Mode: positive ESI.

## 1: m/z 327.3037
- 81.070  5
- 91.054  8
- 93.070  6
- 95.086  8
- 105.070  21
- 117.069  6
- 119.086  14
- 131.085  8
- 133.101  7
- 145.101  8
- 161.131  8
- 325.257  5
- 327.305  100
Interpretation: The ion is C24H39+. (p = 0.97). Retention time: 15.8 min.
Peaks: 327.305 C24H39+ (precursor); 161.131 C12H17+; 145.101 C11H13+; 133.101 C10H13+; 131.085 C10H11+; 119.086 C9H11+; 117.069 C9H9+; 105.070 C8H9+; 95.086 C7H11+; 93.070 C7H9+; 91.054 C7H7+; 81.070 C6H9+

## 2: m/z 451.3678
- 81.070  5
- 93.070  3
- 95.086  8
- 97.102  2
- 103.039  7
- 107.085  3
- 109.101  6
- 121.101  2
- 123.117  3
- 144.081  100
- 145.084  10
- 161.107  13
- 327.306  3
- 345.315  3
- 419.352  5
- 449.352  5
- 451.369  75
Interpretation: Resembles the [M+H]+ spectrum of FA 16:1 amide of tryptamine (m/z 397.3213); the precursor differs by +C4H6. Likely C30H46N2O, observed as [M+H]+. The formula is firmer than the structure. Retention time: 15.8 min.
Peaks: 451.369 C30H47N2O+ (precursor); 161.107 C10H13N2+; 144.081 C10H10N+; 123.117 C9H15+; 121.101 C9H13+; 109.101 C8H13+; 97.102 C7H13+; 95.086 C7H11+; 93.070 C7H9+; 81.070 C6H9+

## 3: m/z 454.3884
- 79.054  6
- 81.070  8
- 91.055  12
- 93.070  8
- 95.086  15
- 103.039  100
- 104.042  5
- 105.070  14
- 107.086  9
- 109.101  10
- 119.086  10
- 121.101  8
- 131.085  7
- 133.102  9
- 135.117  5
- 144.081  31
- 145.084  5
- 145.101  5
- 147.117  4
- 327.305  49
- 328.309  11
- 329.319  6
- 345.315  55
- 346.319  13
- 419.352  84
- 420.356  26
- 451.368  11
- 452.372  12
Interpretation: The ion is C27H52NO4+. (p = 0.99). Retention time: 15.7 min.
Peaks: 419.352 C27H47O3+ (H2O + NH3 lost); 345.315 C24H41O+; 329.319 C24H41+; 327.305 C24H39+; 147.117 C11H15+; 145.101 C11H13+; 135.117 C10H15+; 133.102 C10H13+; 131.085 C10H11+; 121.101 C9H13+; 119.086 C9H11+; 109.101 C8H13+; 107.086 C8H11+; 105.070 C8H9+; 103.039 C4H7O3+; 95.086 C7H11+; 93.070 C7H9+; 91.055 C7H7+; 81.070 C6H9+; 79.054 C6H7+

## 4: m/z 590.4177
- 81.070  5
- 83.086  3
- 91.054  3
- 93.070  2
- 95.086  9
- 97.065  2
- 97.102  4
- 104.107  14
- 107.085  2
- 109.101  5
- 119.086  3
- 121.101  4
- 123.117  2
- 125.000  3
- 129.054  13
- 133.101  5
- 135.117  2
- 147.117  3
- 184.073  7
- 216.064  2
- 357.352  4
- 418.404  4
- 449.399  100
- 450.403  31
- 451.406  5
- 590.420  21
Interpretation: The ion is C31H61NO7P+. Likely class: Glycerophospholipids. (p = 0.95). Retention time: 15.8 min.
Peaks: 590.420 C31H61NO7P+ (precursor); 449.399 C29H53O3+; 184.073 C5H15NO4P+; 133.101 C10H13+; 129.054 C6H9O3+; 109.101 C8H13+; 104.107 C5H14NO+; 97.102 C7H13+; 95.086 C7H11+; 81.070 C6H9+

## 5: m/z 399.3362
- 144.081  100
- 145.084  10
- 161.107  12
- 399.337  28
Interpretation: [M+H]+ of N-Palmitoyltryptamine (C26H42N2O); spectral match. CCCCCCCCCCCCCCCC(=O)NCCc1c[nH]c2ccccc12 Chain isomers are possible. (Organoheterocyclic compounds / Indoles and derivatives). Retention time: 15.8 min.
Peaks: 161.107 C10H13N2+; 144.081 C10H10N+

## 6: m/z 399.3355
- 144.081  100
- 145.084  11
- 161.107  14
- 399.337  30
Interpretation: [M+H]+ of N-Palmitoyltryptamine (C26H42N2O); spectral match. CCCCCCCCCCCCCCCC(=O)NCCc1c[nH]c2ccccc12 The spectrum does not place double bonds or branches. Belongs to Indoles and derivatives. Retention time: 15.8 min.
Peaks: 399.337 C26H43N2O+ (precursor); 161.107 C10H13N2+; 144.081 C10H10N+

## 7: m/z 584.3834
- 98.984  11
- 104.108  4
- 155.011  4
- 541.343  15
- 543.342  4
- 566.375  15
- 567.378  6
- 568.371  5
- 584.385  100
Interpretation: Ion C28H60NO7P2+; neutral C28H59NO7P2, RDBE 1; structure open. Retention time: 16.0 min.
Peaks: 584.385 C28H60NO7P2+ (precursor); 566.375 C28H58NO6P2+ (H2O lost); 541.343 C26H55O7P2+ (C2H5N lost); 104.108 C5H14NO+; 98.984 H4O4P+

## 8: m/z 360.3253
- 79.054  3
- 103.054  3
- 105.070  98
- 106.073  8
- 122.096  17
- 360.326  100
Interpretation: C16 0 N-Acyl 2-phenylethylamine, C24H41NO, [M+H]+, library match (level 2). SMILES CCCCCCCCCCCCCCCC(=O)NCCc1ccccc1 Chain, branch and double-bond positions are not determined. Class: Lipids and lipid-like molecules > Fatty Acyls. Retention time: 16.2 min.
Peaks: 360.326 C24H42NO+ (precursor); 122.096 C8H12N+; 105.070 C8H9+; 103.054 C8H7+

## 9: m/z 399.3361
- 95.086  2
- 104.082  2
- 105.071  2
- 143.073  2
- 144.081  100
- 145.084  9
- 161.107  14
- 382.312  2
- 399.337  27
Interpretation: [M+H]+ of N-Palmitoyltryptamine (C26H42N2O); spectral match. C(CCCCCCCC)CCCCCCC(=O)NCCc1c[nH]c2ccccc12 Branching and double-bond position are not determined by this spectrum. Retention time: 15.8 min.
Peaks: 399.337 C26H43N2O+ (precursor); 161.107 C10H13N2+; 144.081 C10H10N+; 95.086 C7H11+

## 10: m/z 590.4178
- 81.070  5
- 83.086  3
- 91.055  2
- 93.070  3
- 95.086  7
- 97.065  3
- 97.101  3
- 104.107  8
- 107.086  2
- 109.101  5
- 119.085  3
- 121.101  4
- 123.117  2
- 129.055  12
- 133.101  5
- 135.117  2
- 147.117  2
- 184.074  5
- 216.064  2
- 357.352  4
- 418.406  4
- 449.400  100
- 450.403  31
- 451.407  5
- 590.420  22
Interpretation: The ion is C31H61NO7P+. Likely class: Glycerophospholipids. (p = 0.95). Retention time: 15.8 min.
Peaks: 590.420 C31H61NO7P+ (precursor); 449.400 C29H53O3+; 184.074 C5H15NO4P+; 133.101 C10H13+; 129.055 C6H9O3+; 121.101 C9H13+; 109.101 C8H13+; 104.107 C5H14NO+; 95.086 C7H11+; 81.070 C6H9+

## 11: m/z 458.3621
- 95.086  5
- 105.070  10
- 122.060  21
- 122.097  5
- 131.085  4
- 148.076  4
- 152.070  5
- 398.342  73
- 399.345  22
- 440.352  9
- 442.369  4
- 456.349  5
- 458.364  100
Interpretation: The ion is C29H48NO3+. (p = 0.95). Retention time: 16.2 min.
Peaks: 458.364 C29H48NO3+ (precursor); 440.352 C29H46NO2+ (H2O lost); 398.342 C27H44NO+ (C2H4O2 lost); 152.070 C8H10NO2+; 148.076 C9H10NO+; 131.085 C10H11+; 122.097 C8H12N+; 122.060 C7H8NO+; 105.070 C8H9+; 95.086 C7H11+

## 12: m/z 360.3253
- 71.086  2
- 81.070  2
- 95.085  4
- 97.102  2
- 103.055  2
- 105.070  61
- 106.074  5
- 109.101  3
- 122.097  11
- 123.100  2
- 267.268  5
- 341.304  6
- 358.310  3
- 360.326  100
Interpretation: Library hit: C16 0 N-Acyl 2-phenylethylamine; C24H41NO; [M+H]+; CCCCCCCCCCCCCCCC(=O)NCCc1ccccc1. The spectrum does not place double bonds or branches. Retention time: 15.8 min.
Peaks: 360.326 C24H42NO+ (precursor); 122.097 C8H12N+; 109.101 C8H13+; 105.070 C8H9+; 103.055 C8H7+; 97.102 C7H13+; 95.085 C7H11+

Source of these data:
Organism: Callyspongia (sponge)
Setting: Solomon Islands
Material: frozen sponge tissue
Extract: dichloromethane-methanol (1:1)
Method: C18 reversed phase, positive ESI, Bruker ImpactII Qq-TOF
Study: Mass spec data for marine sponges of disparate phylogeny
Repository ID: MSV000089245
